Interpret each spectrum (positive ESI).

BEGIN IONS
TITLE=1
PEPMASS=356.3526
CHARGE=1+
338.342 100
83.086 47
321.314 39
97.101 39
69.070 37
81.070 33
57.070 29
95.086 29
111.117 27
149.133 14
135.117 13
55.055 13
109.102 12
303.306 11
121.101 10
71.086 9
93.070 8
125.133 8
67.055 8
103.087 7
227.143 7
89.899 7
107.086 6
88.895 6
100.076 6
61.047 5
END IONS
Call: The ion is C22H46NO2+. Elutes at 2.7 min.
Annotated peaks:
- 338.342 C22H44NO+ (H2O lost)
- 321.314 C22H41O+ (H2O + NH3 lost)
- 303.306 C22H39+ (2 H2O + NH3 lost)
- 149.133 C11H17+
- 135.117 C10H15+
- 125.133 C9H17+
- 121.101 C9H13+
- 111.117 C8H15+
- 109.102 C8H13+
- 107.086 C8H11+
- 100.076 C5H10NO+
- 97.101 C7H13+
- 95.086 C7H11+
- 93.070 C7H9+
- 83.086 C6H11+
- 81.070 C6H9+
- 71.086 C5H11+
- 69.070 C5H9+
- 67.055 C5H7+
- 57.070 C4H9+
- 55.055 C4H7+

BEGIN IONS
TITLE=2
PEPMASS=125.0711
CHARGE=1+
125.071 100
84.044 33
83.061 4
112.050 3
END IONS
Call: The ion is C6H9N2O+. Elutes at 2.9 min.
Annotated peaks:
- 125.071 C6H9N2O+ precursor
- 84.044 C4H6NO+ (C2H3N lost)
- 83.061 C4H7N2+ (C2H2O lost)

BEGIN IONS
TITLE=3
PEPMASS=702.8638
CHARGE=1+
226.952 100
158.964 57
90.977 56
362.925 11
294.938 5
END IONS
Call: No confident match or formula. Elutes at 5.9 min.

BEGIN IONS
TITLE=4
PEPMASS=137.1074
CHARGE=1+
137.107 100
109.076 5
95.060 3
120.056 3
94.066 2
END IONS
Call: Ion C8H13N2+, likely [M+H]+ of C8H12N2; structure open. Elutes at 5.9 min.
Annotated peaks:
- 137.107 C8H13N2+ precursor
- 109.076 C6H9N2+ (C2H4 lost)
- 95.060 C5H7N2+ (C3H6 lost)
- 94.066 C6H8N+ (C2H5N lost)
Chance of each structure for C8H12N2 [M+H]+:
- 6,7,8,9-tetrahydro-4H-pyrido[1,2-a]pyrimidine, C1=CN=C2CCCCN2C1, p=0.15
- 2-Methyl-3-propylpyrazine, CCCc1nccnc1C, p=0.07
- 2-cyclobutyl-1-methylimidazole, Cn1ccnc1C1CCC1, p=0.05
- something else, p=0.73

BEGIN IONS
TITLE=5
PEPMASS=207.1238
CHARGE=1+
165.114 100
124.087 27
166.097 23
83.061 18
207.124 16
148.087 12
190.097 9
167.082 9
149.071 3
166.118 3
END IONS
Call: The ion is C10H15N4O+. Elutes at 5.8 min.
Annotated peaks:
- 207.124 C10H15N4O+ precursor
- 190.097 C10H12N3O+ (NH3 lost)
- 166.097 C8H12N3O+ (C2H3N lost)
- 165.114 C8H13N4+ (C2H2O lost)
- 148.087 C8H10N3+ (C2H5NO lost)
- 124.087 C6H10N3+ (C4H5NO lost)
- 83.061 C4H7N2+

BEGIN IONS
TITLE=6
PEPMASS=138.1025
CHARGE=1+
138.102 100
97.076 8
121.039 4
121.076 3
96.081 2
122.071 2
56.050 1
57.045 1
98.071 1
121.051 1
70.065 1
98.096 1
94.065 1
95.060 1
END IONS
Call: The ion is C7H12N3+. Elutes at 5.8 min.
Annotated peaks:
- 138.102 C7H12N3+ precursor
- 122.071 C6H8N3+ (CH4 lost)
- 121.076 C7H9N2+ (NH3 lost)
- 98.096 C6H12N+ (CN2 lost)
- 98.071 C4H8N3+ (C3H4 lost)
- 97.076 C5H9N2+ (C2H3N lost)
- 96.081 C6H10N+ (CH2N2 lost)
- 95.060 C5H7N2+ (C2H5N lost)
- 94.065 C6H8N+ (CH4N2 lost)
- 70.065 C4H8N+ (C3H4N2 lost)
- 57.045 C2H5N2+ (C5H7N lost)
- 56.050 C3H6N+ (C4H6N2 lost)

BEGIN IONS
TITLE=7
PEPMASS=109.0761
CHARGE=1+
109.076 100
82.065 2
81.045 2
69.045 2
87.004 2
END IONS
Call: Ion C6H9N2+, likely [M+H]+ of C6H8N2; structure open. Elutes at 2.7 min.
Annotated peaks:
- 109.076 C6H9N2+ precursor
- 82.065 C5H8N+ (HCN lost)
- 81.045 C4H5N2+ (C2H4 lost)
- 69.045 C3H5N2+ (C3H4 lost)
Chance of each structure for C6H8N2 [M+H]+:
- 1-propa-1,2-dienyl-4,5-dihydroimidazole, C=C=CN1C=NCC1, p=0.28
- 2-azabicyclo[3.1.0]hexane-2-carbonitrile, N#CN1CCC2CC21, p=0.07
- 1-azabicyclo[2.1.1]hexane-5-carbonitrile, N#CC1C2CCN1C2, p=0.07
- 5-[(E)-prop-1-enyl]-1H-imidazole, CC=Cc1cnc[nH]1, p=0.05
- something else, p=0.53

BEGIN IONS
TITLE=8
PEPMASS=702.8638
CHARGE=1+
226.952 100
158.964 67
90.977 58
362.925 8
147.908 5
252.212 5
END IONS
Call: Unknown. Elutes at 5.6 min.

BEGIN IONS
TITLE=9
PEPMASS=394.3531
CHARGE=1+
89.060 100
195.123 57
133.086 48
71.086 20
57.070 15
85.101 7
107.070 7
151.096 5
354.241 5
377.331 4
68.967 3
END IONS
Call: Ion C21H48NO5+, likely [M+NH4]+ of C21H44O5; structure open. Class: Organooxygen compounds. Elutes at 2.7 min.
Annotated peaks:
- 195.123 C8H19O5+
- 151.096 C6H15O4+
- 107.070 C4H11O3+
- 85.101 C6H13+
- 71.086 C5H11+
- 57.070 C4H9+
Chance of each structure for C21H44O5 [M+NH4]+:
- 2-[2-[2-(2-tridecoxyethoxy)ethoxy]ethoxy]ethanol, CCCCCCCCCCCCCOCCOCCOCCOCCO, p=0.30
- 2-[2-[2-[2-(11-methyldodecoxy)ethoxy]ethoxy]ethoxy]ethanol, CC(C)CCCCCCCCCCOCCOCCOCCOCCO, p=0.05
- something else, p=0.65

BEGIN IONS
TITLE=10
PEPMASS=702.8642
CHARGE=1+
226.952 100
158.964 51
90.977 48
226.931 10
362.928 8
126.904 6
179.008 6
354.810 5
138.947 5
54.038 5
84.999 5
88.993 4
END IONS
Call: Unknown. Elutes at 5.1 min.

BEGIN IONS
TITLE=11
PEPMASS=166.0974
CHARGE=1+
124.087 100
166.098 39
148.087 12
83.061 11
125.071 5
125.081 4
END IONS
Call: Ion C8H12N3O+, likely [M+H]+ of C8H11N3O; structure open. Class: Organonitrogen compounds. Elutes at 3.3 min.
Annotated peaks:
- 166.098 C8H12N3O+ precursor
- 148.087 C8H10N3+ (H2O lost)
- 125.071 C6H9N2O+ (C2H3N lost)
- 124.087 C6H10N3+ (C2H2O lost)
- 83.061 C4H7N2+ (C4H5NO lost)
Chance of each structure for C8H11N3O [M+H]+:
- N-(4,6-dimethylpyrimidin-2-yl)acetamide, CC(=O)Nc1nc(C)cc(C)n1, p=0.05
- N-(2,5-dimethylpyrimidin-4-yl)acetamide, CC(=O)Nc1nc(C)ncc1C (in silico), p=0.05
- something else, p=0.90

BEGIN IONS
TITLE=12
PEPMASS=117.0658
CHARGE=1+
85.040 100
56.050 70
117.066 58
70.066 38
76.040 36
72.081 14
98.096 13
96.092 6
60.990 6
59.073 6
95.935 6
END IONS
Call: The ion is C4H9N2O2+. Elutes at 3.5 min.
Annotated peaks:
- 117.066 C4H9N2O2+ precursor
- 85.040 C3H5N2O+ (CH4O lost)
- 76.040 C2H6NO2+ (C2H3N lost)
- 56.050 C3H6N+ (CH3NO2 lost)

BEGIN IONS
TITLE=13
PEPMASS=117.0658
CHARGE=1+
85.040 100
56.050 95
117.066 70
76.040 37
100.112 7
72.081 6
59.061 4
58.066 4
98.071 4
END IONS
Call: The ion is C4H9N2O2+. Elutes at 5.8 min.
Annotated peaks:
- 117.066 C4H9N2O2+ precursor
- 85.040 C3H5N2O+ (CH4O lost)
- 76.040 C2H6NO2+ (C2H3N lost)
- 59.061 C2H7N2+ (C2H2O2 lost)
- 56.050 C3H6N+ (CH3NO2 lost)

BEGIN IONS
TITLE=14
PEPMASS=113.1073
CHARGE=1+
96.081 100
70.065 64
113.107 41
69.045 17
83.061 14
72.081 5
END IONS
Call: Ion C6H13N2+, likely [M+H]+ of C6H12N2; structure open. Elutes at 5.3 min.
Annotated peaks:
- 113.107 C6H13N2+ precursor
- 96.081 C6H10N+ (NH3 lost)
- 83.061 C4H7N2+ (C2H6 lost)
- 72.081 C4H10N+ (C2H3N lost)
- 70.065 C4H8N+ (C2H5N lost)
- 69.045 C3H5N2+ (C3H8 lost)
Chance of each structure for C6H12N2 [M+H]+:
- 2,4,5-trimethyl-2,3-dihydro-1H-imidazole, CC1=C(C)NC(C)N1, p=0.06
- 5,6-dimethyl-1,2,3,6-tetrahydropyrazine, CC1=NCCNC1C, p=0.06
- something else, p=0.88

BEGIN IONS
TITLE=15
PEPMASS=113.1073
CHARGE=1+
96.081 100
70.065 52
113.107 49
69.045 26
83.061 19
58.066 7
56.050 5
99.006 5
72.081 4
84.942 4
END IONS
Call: Ion C6H13N2+, likely [M+H]+ of C6H12N2; structure open. Elutes at 4.4 min.
Annotated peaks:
- 113.107 C6H13N2+ precursor
- 96.081 C6H10N+ (NH3 lost)
- 83.061 C4H7N2+ (C2H6 lost)
- 72.081 C4H10N+ (C2H3N lost)
- 70.065 C4H8N+ (C2H5N lost)
- 69.045 C3H5N2+ (C3H8 lost)
- 58.066 C3H8N+ (C3H5N lost)
- 56.050 C3H6N+ (C3H7N lost)
Chance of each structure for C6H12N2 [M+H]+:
- 2,4,5-trimethyl-2,3-dihydro-1H-imidazole, CC1=C(C)NC(C)N1, p=0.06
- 5,6-dimethyl-1,2,3,6-tetrahydropyrazine, CC1=NCCNC1C, p=0.06
- something else, p=0.88

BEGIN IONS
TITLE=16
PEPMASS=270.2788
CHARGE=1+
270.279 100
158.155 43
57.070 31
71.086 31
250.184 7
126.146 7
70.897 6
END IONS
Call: Ion C17H36NO+, likely [M+H]+ of C17H35NO; structure open. Elutes at 2.8 min.
Annotated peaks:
- 270.279 C17H36NO+ precursor
- 158.155 C9H20NO+
- 71.086 C5H11+
- 57.070 C4H9+
Chance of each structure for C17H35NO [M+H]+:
- N,N-bis(2-ethylhexyl)formamide, CCCCC(CC)CN(C=O)CC(CC)CCCC, p=0.15
- N,N-dioctylformamide, CCCCCCCCN(C=O)CCCCCCCC, p=0.06
- N-octylnonanamide, CCCCCCCCNC(=O)CCCCCCCC, p=0.04
- something else, p=0.75

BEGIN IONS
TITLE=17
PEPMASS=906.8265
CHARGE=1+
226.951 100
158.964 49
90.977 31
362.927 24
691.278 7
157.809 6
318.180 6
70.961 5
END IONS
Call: Not annotated. Elutes at 5.7 min.

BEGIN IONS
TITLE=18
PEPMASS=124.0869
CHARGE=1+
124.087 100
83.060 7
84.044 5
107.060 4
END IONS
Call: The ion is C6H10N3+. Class: Diazines. Elutes at 3.1 min.
Annotated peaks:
- 124.087 C6H10N3+ precursor
- 107.060 C6H7N2+ (NH3 lost)
- 83.060 C4H7N2+ (C2H3N lost)

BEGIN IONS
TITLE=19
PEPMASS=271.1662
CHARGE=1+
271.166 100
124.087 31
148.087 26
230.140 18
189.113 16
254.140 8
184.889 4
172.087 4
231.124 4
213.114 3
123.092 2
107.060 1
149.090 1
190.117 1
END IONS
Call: Best ion formula, uncertain: C14H19N6+. Elutes at 5.8 min.
Annotated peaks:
- 271.166 C14H19N6+ precursor
- 254.140 C14H16N5+ (NH3 lost)
- 230.140 C12H16N5+ (C2H3N lost)
- 213.114 C12H13N4+ (C2H6N2 lost)
- 189.113 C10H13N4+ (C4H6N2 lost)
- 172.087 C10H10N3+ (C4H9N3 lost)
- 148.087 C8H10N3+
- 124.087 C6H10N3+
- 123.092 C7H11N2+
- 107.060 C6H7N2+

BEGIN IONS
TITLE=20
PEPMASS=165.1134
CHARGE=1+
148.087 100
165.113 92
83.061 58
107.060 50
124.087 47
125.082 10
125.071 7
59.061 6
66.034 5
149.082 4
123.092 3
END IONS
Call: The ion is C8H13N4+. Elutes at 5.8 min.
Annotated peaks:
- 165.113 C8H13N4+ precursor
- 148.087 C8H10N3+ (NH3 lost)
- 125.082 C5H9N4+ (C3H4 lost)
- 124.087 C6H10N3+ (C2H3N lost)
- 107.060 C6H7N2+ (C2H6N2 lost)
- 83.061 C4H7N2+ (C4H6N2 lost)
- 66.034 C4H4N+ (C4H9N3 lost)
- 59.061 C2H7N2+

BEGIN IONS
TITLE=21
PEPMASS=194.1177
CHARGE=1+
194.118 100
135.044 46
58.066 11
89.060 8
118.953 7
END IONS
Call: Ion C11H16NO2+, likely [M+H]+ of C11H15NO2; structure open. Elutes at 3.0 min.
Annotated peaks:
- 194.118 C11H16NO2+ precursor
- 135.044 C8H7O2+ (C3H9N lost)
- 58.066 C3H8N+
Chance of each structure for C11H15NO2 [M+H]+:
- 1,3-Benzodioxolylbutanamine, CCC(N)Cc1ccc2c(c1)OCO2, p=0.16
- CNC(C)Cc1cccc(C(=O)O)c1 (in silico), p=0.03
- something else, p=0.81
